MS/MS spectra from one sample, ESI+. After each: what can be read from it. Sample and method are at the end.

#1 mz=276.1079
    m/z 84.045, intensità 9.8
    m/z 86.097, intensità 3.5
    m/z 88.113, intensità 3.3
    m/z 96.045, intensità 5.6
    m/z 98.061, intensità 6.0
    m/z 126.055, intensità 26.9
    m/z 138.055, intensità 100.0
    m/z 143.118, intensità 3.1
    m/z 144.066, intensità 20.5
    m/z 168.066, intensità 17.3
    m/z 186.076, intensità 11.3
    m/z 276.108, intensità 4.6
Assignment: Composition C11H18NO7+; not identified further. Observed at 0.5 min.
Fragment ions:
  276.108 = C11H18NO7+ precursor
  186.076 = C8H12NO4+ (C3H6O3 lost)
  168.066 = C8H10NO3+ (C3H8O4 lost)
  144.066 = C6H10NO3+ (C5H8O4 lost)
  138.055 = C7H8NO2+ (C4H10O5 lost)
  126.055 = C6H8NO2+ (C5H10O5 lost)
  98.061 = C5H8NO+ (C6H10O6 lost)
  96.045 = C5H6NO+ (C6H12O6 lost)
  84.045 = C4H6NO+ (C7H12O6 lost)

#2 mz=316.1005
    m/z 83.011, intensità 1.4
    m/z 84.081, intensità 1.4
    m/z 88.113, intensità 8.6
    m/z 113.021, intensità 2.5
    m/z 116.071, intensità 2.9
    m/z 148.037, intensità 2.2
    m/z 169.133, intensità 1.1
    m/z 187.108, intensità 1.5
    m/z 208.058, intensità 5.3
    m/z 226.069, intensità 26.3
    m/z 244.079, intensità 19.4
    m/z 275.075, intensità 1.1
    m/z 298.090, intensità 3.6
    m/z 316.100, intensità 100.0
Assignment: Level 3: C11H19NO8 | [M+Na]+ | N-Acetylmuramic Acid or isomer | C(C)(OC1C(O)C(CO)OC(O)C1NC(C)=O)C(=O)O. Observed at 0.5 min.
Fragment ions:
  316.100 = C11H19NNaO8+ precursor
  298.090 = C11H17NNaO7+ (H2O lost)
  244.079 = C8H15NNaO6+ (C3H4O2 lost)
  226.069 = C8H13NNaO5+ (C3H6O3 lost)
  208.058 = C8H11NNaO4+ (C3H8O4 lost)
  148.037 = C6H7NNaO2+ (C5H12O6 lost)
  113.021 = C3H6NaO3+
  83.011 = C2H4NaO2+

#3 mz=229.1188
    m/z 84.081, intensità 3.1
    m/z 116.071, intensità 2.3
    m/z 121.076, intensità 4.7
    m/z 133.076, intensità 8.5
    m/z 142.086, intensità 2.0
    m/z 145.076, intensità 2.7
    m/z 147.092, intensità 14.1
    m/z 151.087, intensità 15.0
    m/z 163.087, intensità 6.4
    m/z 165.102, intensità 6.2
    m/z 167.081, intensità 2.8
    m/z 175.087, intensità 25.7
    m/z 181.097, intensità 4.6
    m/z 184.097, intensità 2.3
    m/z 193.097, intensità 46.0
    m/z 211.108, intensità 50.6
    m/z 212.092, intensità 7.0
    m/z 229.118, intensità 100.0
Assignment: Likely formula C10H16N2O4 ([M+H]+, ion C10H17N2O4+). Likely class: Diazines. Observed at 0.6 min.
Fragment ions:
  229.118 = C10H17N2O4+ precursor
  212.092 = C10H14NO4+ (NH3 lost)
  211.108 = C10H15N2O3+ (H2O lost)
  193.097 = C10H13N2O2+ (2 H2O lost)
  184.097 = C9H14NO3+ (CH3NO lost)
  181.097 = C9H13N2O2+ (CH4O2 lost)
  175.087 = C10H11N2O+ (3 H2O lost)
  167.081 = C8H11N2O2+ (C2H6O2 lost)
  165.102 = C9H13N2O+ (CH2O2 + H2O lost)
  163.087 = C9H11N2O+ (CH6O3 lost)
  151.087 = C8H11N2O+ (C2H6O3 lost)
  147.092 = C9H11N2+ (CH6O4 lost)
  145.076 = C9H9N2+ (CH8O4 lost)
  142.086 = C7H12NO2+ (C3H5NO2 lost)
  133.076 = C8H9N2+ (C2H8O4 lost)
  121.076 = C7H9N2+ (C3H8O4 lost)
  116.071 = C5H10NO2+ (C5H7NO2 lost)
  84.081 = C5H10N+ (C5H7NO4 lost)

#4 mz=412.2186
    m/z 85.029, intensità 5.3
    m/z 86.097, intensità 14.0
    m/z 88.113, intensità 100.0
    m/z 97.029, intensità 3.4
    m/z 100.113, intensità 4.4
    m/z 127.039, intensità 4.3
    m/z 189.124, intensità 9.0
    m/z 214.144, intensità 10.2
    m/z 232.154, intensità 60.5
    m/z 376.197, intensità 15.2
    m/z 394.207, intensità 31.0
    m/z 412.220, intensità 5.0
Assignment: Tentative composition C17H34NO10+. Likely class: Organooxygen compounds. Observed at 0.6 min.
Fragment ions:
  412.220 = C17H34NO10+ precursor
  394.207 = C17H32NO9+ (H2O lost)
  376.197 = C17H30NO8+ (2 H2O lost)
  232.154 = C11H22NO4+ (C6H12O6 lost)
  214.144 = C11H20NO3+ (C6H14O7 lost)
  127.039 = C6H7O3+
  100.113 = C6H14N+
  88.113 = C5H14N+
  86.097 = C5H12N+
  85.029 = C4H5O2+

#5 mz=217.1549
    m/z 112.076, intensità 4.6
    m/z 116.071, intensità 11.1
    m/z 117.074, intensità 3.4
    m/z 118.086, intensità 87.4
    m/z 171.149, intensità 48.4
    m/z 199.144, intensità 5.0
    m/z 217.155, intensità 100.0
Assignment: Likely formula C10H20N2O3 ([M+H]+, ion C10H21N2O3+). Likely class: Carboxylic acids and derivatives. Observed at 0.6 min.
Fragment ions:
  217.155 = C10H21N2O3+ precursor
  199.144 = C10H19N2O2+ (H2O lost)
  171.149 = C9H19N2O+ (CH2O2 lost)
  118.086 = C5H12NO2+ (C5H9NO lost)
  116.071 = C5H10NO2+ (C5H11NO lost)
  112.076 = C6H10NO+ (C4H11NO2 lost)

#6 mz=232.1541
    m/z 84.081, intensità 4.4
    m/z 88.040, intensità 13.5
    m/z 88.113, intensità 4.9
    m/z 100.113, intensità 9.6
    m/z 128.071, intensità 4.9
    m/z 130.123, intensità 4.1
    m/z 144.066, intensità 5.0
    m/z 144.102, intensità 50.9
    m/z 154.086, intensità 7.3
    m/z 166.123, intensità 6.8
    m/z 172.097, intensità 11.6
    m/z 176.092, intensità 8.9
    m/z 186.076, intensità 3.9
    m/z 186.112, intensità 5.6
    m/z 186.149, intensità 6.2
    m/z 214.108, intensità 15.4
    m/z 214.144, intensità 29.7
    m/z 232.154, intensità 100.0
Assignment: Composition C11H22NO4+; not identified further. May be an in-source fragment of scan 4. Observed at 0.6 min.
Fragment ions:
  232.154 = C11H22NO4+ precursor
  214.144 = C11H20NO3+ (H2O lost)
  186.149 = C10H20NO2+ (CH2O2 lost)
  186.112 = C9H16NO3+ (C2H6O lost)
  176.092 = C7H14NO4+ (C4H8 lost)
  172.097 = C8H14NO3+ (C3H8O lost)
  166.123 = C10H16NO+ (CH6O3 lost)
  154.086 = C8H12NO2+ (C3H10O2 lost)
  144.102 = C7H14NO2+ (C4H8O2 lost)
  144.066 = C6H10NO3+ (C5H12O lost)
  130.123 = C7H16NO+ (C4H6O3 lost)
  128.071 = C6H10NO2+ (C5H12O2 lost)
  100.113 = C6H14N+ (C5H8O4 lost)
  88.113 = C5H14N+ (C6H8O4 lost)
  88.040 = C3H6NO2+ (C8H16O2 lost)
  84.081 = C5H10N+ (C6H12O4 lost)

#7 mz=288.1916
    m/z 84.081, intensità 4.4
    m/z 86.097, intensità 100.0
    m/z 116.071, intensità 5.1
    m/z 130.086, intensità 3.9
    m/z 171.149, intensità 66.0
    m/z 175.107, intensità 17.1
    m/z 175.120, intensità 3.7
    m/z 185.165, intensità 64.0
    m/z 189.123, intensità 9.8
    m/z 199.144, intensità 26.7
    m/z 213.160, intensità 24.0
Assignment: Likely formula C13H25N3O4 ([M+H]+, ion C13H26N3O4+). Observed at 0.7 min.
Fragment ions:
  213.160 = C11H21N2O2+ (C2H5NO2 lost)
  199.144 = C10H19N2O2+ (C3H7NO2 lost)
  189.123 = C8H17N2O3+ (C5H9NO lost)
  185.165 = C10H21N2O+ (C3H5NO3 lost)
  175.107 = C7H15N2O3+ (C6H11NO lost)
  171.149 = C9H19N2O+ (C4H7NO3 lost)
  116.071 = C5H10NO2+ (C8H16N2O2 lost)
  86.097 = C5H12N+
  84.081 = C5H10N+

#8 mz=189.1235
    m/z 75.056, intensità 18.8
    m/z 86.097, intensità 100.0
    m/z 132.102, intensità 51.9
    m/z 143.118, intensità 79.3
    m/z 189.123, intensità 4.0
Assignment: Composition C8H17N2O3+; not identified further. Likely class: Carboxylic acids and derivatives. Observed at 0.7 min.
Fragment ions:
  189.123 = C8H17N2O3+ precursor
  143.118 = C7H15N2O+ (CH2O2 lost)
  132.102 = C6H14NO2+ (C2H3NO lost)
  86.097 = C5H12N+ (C3H5NO3 lost)
  75.056 = C2H7N2O+ (C6H10O2 lost)

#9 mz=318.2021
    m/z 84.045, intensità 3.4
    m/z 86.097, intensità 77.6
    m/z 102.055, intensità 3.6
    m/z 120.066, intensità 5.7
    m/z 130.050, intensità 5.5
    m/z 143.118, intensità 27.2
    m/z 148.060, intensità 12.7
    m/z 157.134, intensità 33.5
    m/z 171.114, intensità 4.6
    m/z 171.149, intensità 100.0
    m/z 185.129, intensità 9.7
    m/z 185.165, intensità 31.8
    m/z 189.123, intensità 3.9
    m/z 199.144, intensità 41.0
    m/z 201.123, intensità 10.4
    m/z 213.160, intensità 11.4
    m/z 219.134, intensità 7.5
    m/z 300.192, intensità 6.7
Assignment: Likely formula C14H27N3O5 ([M+H]+, ion C14H28N3O5+). Observed at 0.7 min.
Fragment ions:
  300.192 = C14H26N3O4+ (H2O lost)
  219.134 = C9H19N2O4+ (C5H9NO lost)
  213.160 = C11H21N2O2+ (C3H7NO3 lost)
  201.123 = C9H17N2O3+ (C5H11NO2 lost)
  199.144 = C10H19N2O2+ (C4H9NO3 lost)
  185.165 = C10H21N2O+ (C4H7NO4 lost)
  185.129 = C9H17N2O2+ (C5H11NO3 lost)
  171.149 = C9H19N2O+ (C5H9NO4 lost)
  171.114 = C8H15N2O2+ (C6H13NO3 lost)
  157.134 = C8H17N2O+ (C6H11NO4 lost)
  148.060 = C5H10NO4+ (C9H18N2O lost)
  143.118 = C7H15N2O+ (C7H13NO4 lost)
  130.050 = C5H8NO3+ (C9H20N2O2 lost)
  120.066 = C4H10NO3+ (C10H18N2O2 lost)
  86.097 = C5H12N+

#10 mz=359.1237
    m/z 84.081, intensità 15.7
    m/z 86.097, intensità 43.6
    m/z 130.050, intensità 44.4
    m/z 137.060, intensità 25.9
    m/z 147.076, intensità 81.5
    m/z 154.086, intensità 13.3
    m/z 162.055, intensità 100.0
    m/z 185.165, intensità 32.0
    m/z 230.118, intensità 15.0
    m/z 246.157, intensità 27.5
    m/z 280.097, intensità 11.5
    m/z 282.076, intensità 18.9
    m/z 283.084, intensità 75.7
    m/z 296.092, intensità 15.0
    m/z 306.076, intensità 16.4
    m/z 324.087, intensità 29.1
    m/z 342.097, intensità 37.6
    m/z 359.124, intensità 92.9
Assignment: Tentative composition C18H19N2O6+. Observed at 0.8 min.
Fragment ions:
  359.124 = C18H19N2O6+ precursor
  342.097 = C18H16NO6+ (NH3 lost)
  324.087 = C18H14NO5+ (H2O + NH3 lost)
  306.076 = C18H12NO4+ (2 H2O + NH3 lost)
  296.092 = C17H14NO4+ (CH5NO2 lost)
  283.084 = C16H13NO4+•
  282.076 = C16H12NO4+ (C2H7NO2 lost)
  280.097 = C17H14NO3+ (CH5NO3 lost)
  230.118 = C14H16NO2+ (C4H3NO4 lost)
  162.055 = C9H8NO2+ (C9H11NO4 lost)
  154.086 = C8H12NO2+
  147.076 = C5H11N2O3+
  137.060 = C8H9O2+
  130.050 = C5H8NO3+
  86.097 = C5H12N+
  84.081 = C5H10N+

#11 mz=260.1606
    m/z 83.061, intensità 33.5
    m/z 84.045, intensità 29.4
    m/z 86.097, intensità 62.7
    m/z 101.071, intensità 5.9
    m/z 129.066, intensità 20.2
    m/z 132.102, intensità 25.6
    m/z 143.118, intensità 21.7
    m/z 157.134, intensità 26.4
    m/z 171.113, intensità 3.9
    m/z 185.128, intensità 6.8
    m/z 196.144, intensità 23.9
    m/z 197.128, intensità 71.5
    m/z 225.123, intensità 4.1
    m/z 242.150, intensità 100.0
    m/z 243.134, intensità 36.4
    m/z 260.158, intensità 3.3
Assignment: Likely formula C11H21N3O4 ([M+H]+, ion C11H22N3O4+). Observed at 0.8 min.
Chance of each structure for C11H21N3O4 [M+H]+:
  Gln-Ile, CCC(C)C(NC(=O)C(N)CCC(N)=O)C(=O)O: 10%
  Gln-Leu, CC(C)CC(NC(=O)C(N)CCC(N)=O)C(=O)O: 6%
  none of these: 84%
Fragment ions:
  260.158 = C11H22N3O4+ precursor
  243.134 = C11H19N2O4+ (NH3 lost)
  242.150 = C11H20N3O3+ (H2O lost)
  225.123 = C11H17N2O3+ (H2O + NH3 lost)
  197.128 = C10H17N2O2+ (CH5NO2 lost)
  196.144 = C10H18N3O+ (CH2O2 + H2O lost)
  185.128 = C9H17N2O2+ (C2H5NO2 lost)
  157.134 = C8H17N2O+ (C3H5NO3 lost)
  143.118 = C7H15N2O+ (C4H7NO3 lost)
  132.102 = C6H14NO2+ (C5H8N2O2 lost)
  129.066 = C5H9N2O2+ (C6H13NO2 lost)
  101.071 = C4H9N2O+ (C7H13NO3 lost)
  86.097 = C5H12N+ (C6H10N2O4 lost)
  84.045 = C4H6NO+ (C7H16N2O3 lost)
  83.061 = C4H7N2+ (C7H15NO4 lost)

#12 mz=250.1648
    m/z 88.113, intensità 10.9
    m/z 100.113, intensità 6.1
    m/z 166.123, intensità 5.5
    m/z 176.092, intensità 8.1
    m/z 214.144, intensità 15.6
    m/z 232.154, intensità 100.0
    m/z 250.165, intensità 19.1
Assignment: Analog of *NC(C=O)C(O)C(O)C(O)CO with * = one 10:1 alkyl chain; mass difference -68.0626, -C5H8. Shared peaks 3, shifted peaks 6. Formula C11H23NO5, [M+H]+. Treat the relationship as a lead only. Observed at 0.8 min.
Fragment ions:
  250.165 = C11H24NO5+ precursor
  232.154 = C11H22NO4+ (H2O lost)
  214.144 = C11H20NO3+ (2 H2O lost)
  176.092 = C7H14NO4+ (C4H10O lost)
  166.123 = C10H16NO+ (CH8O4 lost)
  100.113 = C6H14N+ (C5H10O5 lost)
  88.113 = C5H14N+ (C6H10O5 lost)

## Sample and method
Sample origin: Mus musculus
Mass spectrometer: Q Exactive
Preparation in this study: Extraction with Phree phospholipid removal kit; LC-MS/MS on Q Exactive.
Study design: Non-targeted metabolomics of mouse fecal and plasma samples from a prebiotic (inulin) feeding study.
Sample metadata: material: feces; treatment: inulin prebiotic; extract: Phree phospholipid removal kit
Project: Plasma and Fecal Samples
MassIVE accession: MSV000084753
